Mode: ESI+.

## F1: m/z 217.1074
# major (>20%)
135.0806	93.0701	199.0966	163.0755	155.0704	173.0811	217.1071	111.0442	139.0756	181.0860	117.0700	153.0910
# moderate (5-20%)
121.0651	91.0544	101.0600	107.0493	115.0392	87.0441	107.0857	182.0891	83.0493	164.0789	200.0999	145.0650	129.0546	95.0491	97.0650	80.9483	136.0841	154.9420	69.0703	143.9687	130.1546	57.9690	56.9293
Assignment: The ion is C10H17O5+. RT 1.1 min.
Annotated peaks: m/z 69.0703 C5H9+ (loss of C5H8O5); m/z 83.0493 C5H7O+ (loss of C5H10O4); m/z 87.0441 C4H7O2+ (loss of C6H10O3); m/z 91.0544 C7H7+ (loss of C3H10O5); m/z 93.0701 C7H9+ (loss of C3H8O5); m/z 95.0491 C6H7O+ (loss of C4H10O4); m/z 97.0650 C6H9O+ (loss of C4H8O4); m/z 101.0600 C5H9O2+ (loss of C5H8O3); m/z 107.0493 C7H7O+ (loss of C3H10O4); m/z 107.0857 C8H11+ (loss of C2H6O5); m/z 111.0442 C6H7O2+ (loss of C4H10O3); m/z 115.0392 C5H7O3+ (loss of C5H10O2); m/z 117.0700 C9H9+ (loss of CH8O5); m/z 121.0651 C8H9O+ (loss of C2H8O4); m/z 129.0546 C6H9O3+ (loss of C4H8O2); m/z 135.0806 C9H11O+ (loss of CH6O4); m/z 139.0756 C8H11O2+ (loss of C2H6O3); m/z 145.0650 C10H9O+ (loss of H8O4); m/z 153.0910 C9H13O2+ (loss of CH2O2 + H2O); m/z 155.0704 C8H11O3+ (loss of C2H6O2); m/z 163.0755 C10H11O2+ (loss of 3 H2O); m/z 173.0811 C8H13O4+ (loss of C2H4O); m/z 181.0860 C10H13O3+ (loss of 2 H2O); m/z 199.0966 C10H15O4+ (loss of H2O); m/z 217.1071 C10H17O5+ precursor

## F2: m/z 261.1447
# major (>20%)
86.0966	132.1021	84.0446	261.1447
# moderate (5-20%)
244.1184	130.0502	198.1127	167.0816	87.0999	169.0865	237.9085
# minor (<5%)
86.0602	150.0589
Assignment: [M+H]+, C11H20N2O5, CC(C)CC(N=C(O)CCC(N)C(=O)O)C(=O)O, gamma-Glutamylleucine [level 2] Regioisomers cannot be ruled out by MS2. Compound class: Organic acids and derivatives > Carboxylic acids and derivatives. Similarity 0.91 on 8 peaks. RT 1.1 min.
Annotated peaks: m/z 84.0446 C4H6NO+ (loss of C7H15NO4); m/z 86.0602 C4H8NO+ (loss of C7H13NO4); m/z 86.0966 C5H12N+ (loss of C6H9NO5); m/z 130.0502 C5H8NO3+ (loss of C6H13NO2); m/z 132.1021 C6H14NO2+ (loss of C5H7NO3); m/z 169.0865 C9H13O3+ (loss of C2H8N2O2); m/z 198.1127 C10H16NO3+ (loss of CH5NO2); m/z 244.1184 C11H18NO5+ (loss of NH3); m/z 261.1447 C11H21N2O5+ precursor

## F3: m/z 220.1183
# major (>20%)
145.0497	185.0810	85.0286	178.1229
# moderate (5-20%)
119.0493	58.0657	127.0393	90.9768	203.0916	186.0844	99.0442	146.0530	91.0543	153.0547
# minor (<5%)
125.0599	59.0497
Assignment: Likely formula C9H14O5 ([M+NH4]+, ion C9H18NO5+). RT 1.1 min.
Annotated peaks: m/z 59.0497 C3H7O+ (loss of C6H11NO4); m/z 85.0286 C4H5O2+ (loss of C5H13NO3); m/z 91.0543 C7H7+ (loss of C2H11NO5); m/z 99.0442 C5H7O2+ (loss of C4H11NO3); m/z 119.0493 C8H7O+ (loss of CH11NO4); m/z 125.0599 C7H9O2+ (loss of C2H9NO3); m/z 127.0393 C6H7O3+ (loss of C3H11NO2); m/z 145.0497 C6H9O4+ (loss of C3H9NO); m/z 153.0547 C8H9O3+ (loss of CH9NO2); m/z 185.0810 C9H13O4+ (loss of H2O + NH3); m/z 203.0916 C9H15O5+ (loss of NH3)

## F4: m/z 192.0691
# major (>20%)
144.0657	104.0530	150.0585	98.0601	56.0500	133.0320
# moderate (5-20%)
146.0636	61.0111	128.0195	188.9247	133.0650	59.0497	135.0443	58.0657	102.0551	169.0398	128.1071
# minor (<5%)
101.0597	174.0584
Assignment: [M+H]+, C7H13NO3S, CSCCC(NC(C)=O)C(=O)O, N-acetyl-dl-methionine [level 2] The isomer CCCC(=O)NC(CS)C(=O)O fits about as well. Compound class: Organic acids and derivatives / Carboxylic acids and derivatives. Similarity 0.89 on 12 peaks. RT 1.1 min.
Annotated peaks: m/z 56.0500 C3H6N+ (loss of C4H8O3S); m/z 61.0111 C2H5S+ (loss of C5H9NO3); m/z 98.0601 C5H8NO+ (loss of C2H6O2S); m/z 102.0551 C4H8NO2+ (loss of C3H6OS); m/z 104.0530 C4H10NS+ (loss of C3H4O3); m/z 133.0320 C5H9O2S+ (loss of C2H5NO); m/z 144.0657 C6H10NO3+ (loss of CH4S); m/z 146.0636 C6H12NOS+ (loss of CH2O2); m/z 150.0585 C5H12NO2S+ (loss of C2H2O); m/z 174.0584 C7H12NO2S+ (loss of H2O)

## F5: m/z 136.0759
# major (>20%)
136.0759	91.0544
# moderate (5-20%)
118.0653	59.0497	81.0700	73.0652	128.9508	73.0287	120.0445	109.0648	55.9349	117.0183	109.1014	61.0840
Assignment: The ion is C8H10NO+. RT 1.1 min.
Annotated peaks: m/z 59.0497 C3H7O+ (loss of C5H3N); m/z 81.0700 C6H9+ (loss of C2HNO); m/z 91.0544 C7H7+ (loss of CH3NO); m/z 109.0648 C7H9O+ (loss of HCN); m/z 118.0653 C8H8N+ (loss of H2O); m/z 120.0445 C7H6NO+ (loss of CH4); m/z 136.0759 C8H10NO+ precursor

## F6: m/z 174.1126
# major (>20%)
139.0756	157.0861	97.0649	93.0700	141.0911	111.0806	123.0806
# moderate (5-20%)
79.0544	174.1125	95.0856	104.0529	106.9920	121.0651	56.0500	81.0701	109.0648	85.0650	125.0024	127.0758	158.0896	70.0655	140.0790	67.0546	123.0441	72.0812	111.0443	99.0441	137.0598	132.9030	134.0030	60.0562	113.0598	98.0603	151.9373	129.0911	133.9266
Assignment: Likely formula C8H12O3 ([M+NH4]+, ion C8H16NO3+). RT 1.1 min.
Annotated peaks: m/z 67.0546 C5H7+ (loss of C3H9NO3); m/z 79.0544 C6H7+ (loss of C2H9NO3); m/z 81.0701 C6H9+ (loss of C2H7NO3); m/z 85.0650 C5H9O+ (loss of C3H7NO2); m/z 93.0700 C7H9+ (loss of CH7NO3); m/z 95.0856 C7H11+ (loss of CH5NO3); m/z 97.0649 C6H9O+ (loss of C2H7NO2); m/z 99.0441 C5H7O2+ (loss of C3H9NO); m/z 109.0648 C7H9O+ (loss of CH7NO2); m/z 111.0443 C6H7O2+ (loss of C2H9NO); m/z 111.0806 C7H11O+ (loss of CH5NO2); m/z 113.0598 C6H9O2+ (loss of C2H7NO); m/z 121.0651 C8H9O+ (loss of 2 H2O + NH3); m/z 127.0758 C7H11O2+ (loss of CH5NO); m/z 129.0911 C7H13O2+ (loss of CH3NO); m/z 139.0756 C8H11O2+ (loss of H2O + NH3); m/z 157.0861 C8H13O3+ (loss of NH3); m/z 174.1125 C8H16NO3+ precursor

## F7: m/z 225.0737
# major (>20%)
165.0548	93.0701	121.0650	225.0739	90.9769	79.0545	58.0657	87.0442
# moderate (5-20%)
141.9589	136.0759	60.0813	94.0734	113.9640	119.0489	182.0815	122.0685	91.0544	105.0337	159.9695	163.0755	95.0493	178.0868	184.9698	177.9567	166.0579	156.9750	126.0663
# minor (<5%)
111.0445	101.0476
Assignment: The ion is C9H14NaO5+. This ion alone may not settle the call. RT 1.1 min.
Annotated peaks: m/z 79.0545 C6H7+ (loss of C3H7NaO5); m/z 87.0442 C4H7O2+ (loss of C5H7NaO3); m/z 91.0544 C7H7+ (loss of C2H7NaO5); m/z 93.0701 C7H9+ (loss of C2H5NaO5); m/z 95.0493 C6H7O+ (loss of C3H7NaO4); m/z 105.0337 C7H5O+ (loss of C2H9NaO4); m/z 111.0445 C6H7O2+ (loss of C3H7NaO3); m/z 119.0489 C8H7O+ (loss of CH7NaO4); m/z 121.0650 C8H9O+ (loss of CH5NaO4); m/z 165.0548 C9H9O3+ (loss of H5NaO2); m/z 225.0739 C9H14NaO5+ precursor

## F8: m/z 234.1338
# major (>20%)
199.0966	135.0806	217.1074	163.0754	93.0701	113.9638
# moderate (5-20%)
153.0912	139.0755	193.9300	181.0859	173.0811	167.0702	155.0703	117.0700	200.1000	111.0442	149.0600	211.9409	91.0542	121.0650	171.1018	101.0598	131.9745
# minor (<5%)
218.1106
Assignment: The ion is C10H20NO5+. RT 1.2 min.
Annotated peaks: m/z 91.0542 C7H7+ (loss of C3H13NO5); m/z 93.0701 C7H9+ (loss of C3H11NO5); m/z 101.0598 C5H9O2+ (loss of C5H11NO3); m/z 111.0442 C6H7O2+ (loss of C4H13NO3); m/z 117.0700 C9H9+ (loss of CH11NO5); m/z 121.0650 C8H9O+ (loss of C2H11NO4); m/z 135.0806 C9H11O+ (loss of CH9NO4); m/z 139.0755 C8H11O2+ (loss of C2H9NO3); m/z 149.0600 C9H9O2+ (loss of CH11NO3); m/z 153.0912 C9H13O2+ (loss of CH7NO3); m/z 155.0703 C8H11O3+ (loss of C2H9NO2); m/z 163.0754 C10H11O2+ (loss of H9NO3); m/z 167.0702 C9H11O3+ (loss of CH9NO2); m/z 171.1018 C9H15O3+ (loss of CH5NO2); m/z 173.0811 C8H13O4+ (loss of C2H7NO); m/z 181.0859 C10H13O3+ (loss of 2 H2O + NH3); m/z 199.0966 C10H15O4+ (loss of H2O + NH3); m/z 217.1074 C10H17O5+ (loss of NH3)

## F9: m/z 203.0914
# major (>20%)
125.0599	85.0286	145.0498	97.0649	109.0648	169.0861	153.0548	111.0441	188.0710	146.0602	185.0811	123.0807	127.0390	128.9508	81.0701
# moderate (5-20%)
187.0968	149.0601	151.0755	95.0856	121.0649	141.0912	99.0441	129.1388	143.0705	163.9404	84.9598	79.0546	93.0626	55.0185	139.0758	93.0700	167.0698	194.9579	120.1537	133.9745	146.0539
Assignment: The ion is C9H15O5+. RT 1.2 min.
Annotated peaks: m/z 55.0185 C3H3O+ (loss of C6H12O4); m/z 79.0546 C6H7+ (loss of C3H8O5); m/z 81.0701 C6H9+ (loss of C3H6O5); m/z 85.0286 C4H5O2+ (loss of C5H10O3); m/z 93.0700 C7H9+ (loss of C2H6O5); m/z 95.0856 C7H11+ (loss of C2H4O5); m/z 97.0649 C6H9O+ (loss of C3H6O4); m/z 99.0441 C5H7O2+ (loss of C4H8O3); m/z 109.0648 C7H9O+ (loss of C2H6O4); m/z 111.0441 C6H7O2+ (loss of C3H8O3); m/z 121.0649 C8H9O+ (loss of CH6O4); m/z 123.0807 C8H11O+ (loss of CH4O4); m/z 125.0599 C7H9O2+ (loss of C2H6O3); m/z 127.0390 C6H7O3+ (loss of C3H8O2); m/z 139.0758 C8H11O2+ (loss of CH2O2 + H2O); m/z 141.0912 C8H13O2+ (loss of CH2O3); m/z 143.0705 C7H11O3+ (loss of C2H4O2); m/z 145.0498 C6H9O4+ (loss of C3H6O); m/z 149.0601 C9H9O2+ (loss of 3 H2O); m/z 153.0548 C8H9O3+ (loss of CH6O2); m/z 167.0698 C9H11O3+ (loss of 2 H2O); m/z 185.0811 C9H13O4+ (loss of H2O)

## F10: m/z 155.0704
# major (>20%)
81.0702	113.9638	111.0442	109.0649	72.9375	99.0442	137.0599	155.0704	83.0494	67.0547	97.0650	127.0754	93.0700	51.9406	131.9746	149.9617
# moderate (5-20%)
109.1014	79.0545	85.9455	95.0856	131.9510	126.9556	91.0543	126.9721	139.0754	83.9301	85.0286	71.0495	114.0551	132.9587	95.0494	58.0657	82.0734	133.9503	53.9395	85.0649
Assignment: The ion is C8H11O3+. RT 1.2 min.
Annotated peaks: m/z 67.0547 C5H7+ (loss of C3H4O3); m/z 71.0495 C4H7O+ (loss of C4H4O2); m/z 79.0545 C6H7+ (loss of C2H4O3); m/z 81.0702 C6H9+ (loss of C2H2O3); m/z 83.0494 C5H7O+ (loss of C3H4O2); m/z 85.0286 C4H5O2+ (loss of C4H6O); m/z 85.0649 C5H9O+ (loss of C3H2O2); m/z 91.0543 C7H7+ (loss of CH2O2 + H2O); m/z 93.0700 C7H9+ (loss of CH2O3); m/z 95.0494 C6H7O+ (loss of C2H4O2); m/z 97.0650 C6H9O+ (loss of C2H2O2); m/z 99.0442 C5H7O2+ (loss of C3H4O); m/z 109.0649 C7H9O+ (loss of CH2O2); m/z 111.0442 C6H7O2+ (loss of C2H4O); m/z 127.0754 C7H11O2+ (loss of CO); m/z 137.0599 C8H9O2+ (loss of H2O); m/z 155.0704 C8H11O3+ precursor

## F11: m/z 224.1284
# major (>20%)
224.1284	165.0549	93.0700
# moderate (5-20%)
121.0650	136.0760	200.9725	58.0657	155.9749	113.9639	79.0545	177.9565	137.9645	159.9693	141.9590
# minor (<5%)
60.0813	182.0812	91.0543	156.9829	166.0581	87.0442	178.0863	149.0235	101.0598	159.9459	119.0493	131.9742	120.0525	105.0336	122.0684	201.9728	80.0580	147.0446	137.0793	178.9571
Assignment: The ion is C12H18NO3+. RT 1.2 min.
Annotated peaks: m/z 58.0657 C3H8N+ (loss of C9H10O3); m/z 60.0813 C3H10N+ (loss of C9H8O3); m/z 79.0545 C6H7+ (loss of C6H11NO3); m/z 87.0442 C4H7O2+ (loss of C8H11NO); m/z 91.0543 C7H7+ (loss of C5H11NO3); m/z 93.0700 C7H9+ (loss of C5H9NO3); m/z 101.0598 C5H9O2+ (loss of C7H9NO); m/z 105.0336 C7H5O+ (loss of C5H13NO2); m/z 119.0493 C8H7O+ (loss of C4H11NO2); m/z 121.0650 C8H9O+ (loss of C4H9NO2); m/z 136.0760 C8H10NO+ (loss of C4H8O2); m/z 147.0446 C9H7O2+ (loss of C3H11NO); m/z 165.0549 C9H9O3+ (loss of C3H9N); m/z 178.0863 C10H12NO2+ (loss of C2H6O); m/z 182.0812 C9H12NO3+ (loss of C3H6); m/z 224.1284 C12H18NO3+ precursor

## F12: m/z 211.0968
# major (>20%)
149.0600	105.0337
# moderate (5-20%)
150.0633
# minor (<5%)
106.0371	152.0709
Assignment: Likely formula C11H14O4 ([M+H]+, ion C11H15O4+). Likely class: Benzene and substituted derivatives. RT 1.3 min.
Possible structures for C11H14O4 [M+H]+ (probability): 2-(2-Hydroxyethoxy)ethyl benzoate, O=C(OCCOCCO)c1ccccc1 (0.57); something else (0.43)
Annotated peaks: m/z 105.0337 C7H5O+ (loss of C4H10O3); m/z 149.0600 C9H9O2+ (loss of C2H6O2)

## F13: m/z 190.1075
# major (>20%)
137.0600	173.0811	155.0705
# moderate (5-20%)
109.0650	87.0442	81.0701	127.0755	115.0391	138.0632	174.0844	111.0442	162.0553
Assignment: The ion is C8H16NO4+. RT 1.4 min.
Annotated peaks: m/z 81.0701 C6H9+ (loss of C2H7NO4); m/z 87.0442 C4H7O2+ (loss of C4H9NO2); m/z 109.0650 C7H9O+ (loss of CH7NO3); m/z 111.0442 C6H7O2+ (loss of C2H9NO2); m/z 115.0391 C5H7O3+ (loss of C3H9NO); m/z 127.0755 C7H11O2+ (loss of CH5NO2); m/z 137.0600 C8H9O2+ (loss of 2 H2O + NH3); m/z 155.0705 C8H11O3+ (loss of H2O + NH3); m/z 173.0811 C8H13O4+ (loss of NH3)

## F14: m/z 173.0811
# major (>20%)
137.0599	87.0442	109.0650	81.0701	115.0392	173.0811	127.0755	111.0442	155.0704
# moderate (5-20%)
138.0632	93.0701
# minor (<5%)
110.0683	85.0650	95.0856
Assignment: The ion is C8H13O4+. RT 1.4 min.
Annotated peaks: m/z 81.0701 C6H9+ (loss of C2H4O4); m/z 85.0650 C5H9O+ (loss of C3H4O3); m/z 87.0442 C4H7O2+ (loss of C4H6O2); m/z 93.0701 C7H9+ (loss of CH4O4); m/z 95.0856 C7H11+ (loss of CH2O4); m/z 109.0650 C7H9O+ (loss of CH2O2 + H2O); m/z 111.0442 C6H7O2+ (loss of C2H6O2); m/z 115.0392 C5H7O3+ (loss of C3H6O); m/z 127.0755 C7H11O2+ (loss of CH2O2); m/z 137.0599 C8H9O2+ (loss of 2 H2O); m/z 155.0704 C8H11O3+ (loss of H2O); m/z 173.0811 C8H13O4+ precursor

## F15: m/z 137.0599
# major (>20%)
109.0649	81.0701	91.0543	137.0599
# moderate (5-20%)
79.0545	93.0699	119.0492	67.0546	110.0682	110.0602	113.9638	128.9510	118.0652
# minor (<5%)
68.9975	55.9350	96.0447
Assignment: The ion is C8H9O2+. May be an in-source fragment of F13. RT 1.4 min.
Annotated peaks: m/z 67.0546 C5H7+ (loss of C3H2O2); m/z 68.9975 C3HO2+ (loss of C5H8); m/z 79.0545 C6H7+ (loss of C2H2O2); m/z 81.0701 C6H9+ (loss of C2O2); m/z 91.0543 C7H7+ (loss of CH2O2); m/z 93.0699 C7H9+ (loss of CO2); m/z 109.0649 C7H9O+ (loss of CO); m/z 119.0492 C8H7O+ (loss of H2O); m/z 137.0599 C8H9O2+ precursor

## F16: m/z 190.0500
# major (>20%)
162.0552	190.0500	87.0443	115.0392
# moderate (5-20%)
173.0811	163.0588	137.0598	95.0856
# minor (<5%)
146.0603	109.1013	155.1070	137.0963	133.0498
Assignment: Likely formula C10H7NO3 ([M+H]+, ion C10H8NO3+). RT 1.5 min.
Possible structures for C10H7NO3 [M+H]+ (probability): Kynurenic acid, O=C(O)c1cc(=O)c2ccccc2[nH]1 (0.35); (8-hydroxyquinolin-2-yl) formate, O=COc1ccc2cccc(O)c2n1 (0.09); something else (0.56)
Annotated peaks: m/z 146.0603 C9H8NO+ (loss of CO2); m/z 162.0552 C9H8NO2+ (loss of CO); m/z 190.0500 C10H8NO3+ precursor

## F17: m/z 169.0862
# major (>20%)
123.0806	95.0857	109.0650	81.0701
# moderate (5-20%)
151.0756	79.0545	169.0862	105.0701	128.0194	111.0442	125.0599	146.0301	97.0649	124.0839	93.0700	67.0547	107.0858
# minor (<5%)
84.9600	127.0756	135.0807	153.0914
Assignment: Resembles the [M+H]+ spectrum of Terrein (CCCC1CC(=O)C(=O)C1=O, m/z 155.0703); the precursor differs by +CH2. Likely C9H12O3, observed as [M+H]+. Treat the relationship as a lead only. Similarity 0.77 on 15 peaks. RT 1.6 min.
Annotated peaks: m/z 67.0547 C5H7+ (loss of C4H6O3); m/z 79.0545 C6H7+ (loss of C3H6O3); m/z 81.0701 C6H9+ (loss of C3H4O3); m/z 93.0700 C7H9+ (loss of C2H4O3); m/z 95.0857 C7H11+ (loss of C2H2O3); m/z 97.0649 C6H9O+ (loss of C3H4O2); m/z 105.0701 C8H9+ (loss of CH2O2 + H2O); m/z 107.0858 C8H11+ (loss of CH2O3); m/z 109.0650 C7H9O+ (loss of C2H4O2); m/z 111.0442 C6H7O2+ (loss of C3H6O); m/z 123.0806 C8H11O+ (loss of CH2O2); m/z 125.0599 C7H9O2+ (loss of C2H4O); m/z 127.0756 C7H11O2+ (loss of C2H2O); m/z 151.0756 C9H11O2+ (loss of H2O); m/z 169.0862 C9H13O3+ precursor

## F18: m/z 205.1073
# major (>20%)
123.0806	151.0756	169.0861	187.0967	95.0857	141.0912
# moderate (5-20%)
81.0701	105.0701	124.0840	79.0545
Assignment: Likely formula C9H16O5 ([M+H]+, ion C9H17O5+). RT 1.6 min.
Annotated peaks: m/z 79.0545 C6H7+ (loss of C3H10O5); m/z 81.0701 C6H9+ (loss of C3H8O5); m/z 95.0857 C7H11+ (loss of C2H6O5); m/z 105.0701 C8H9+ (loss of CH8O5); m/z 123.0806 C8H11O+ (loss of CH6O4); m/z 141.0912 C8H13O2+ (loss of CH2O2 + H2O); m/z 151.0756 C9H11O2+ (loss of 3 H2O); m/z 169.0861 C9H13O3+ (loss of 2 H2O); m/z 187.0967 C9H15O4+ (loss of H2O)

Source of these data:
Sample origin: Mus musculus
Instrument: Q Exactive
Method: C18 positive mode DDA Q Exactive
Material: serum
Study: Maternal Infant Mouse Antibiotics
MassIVE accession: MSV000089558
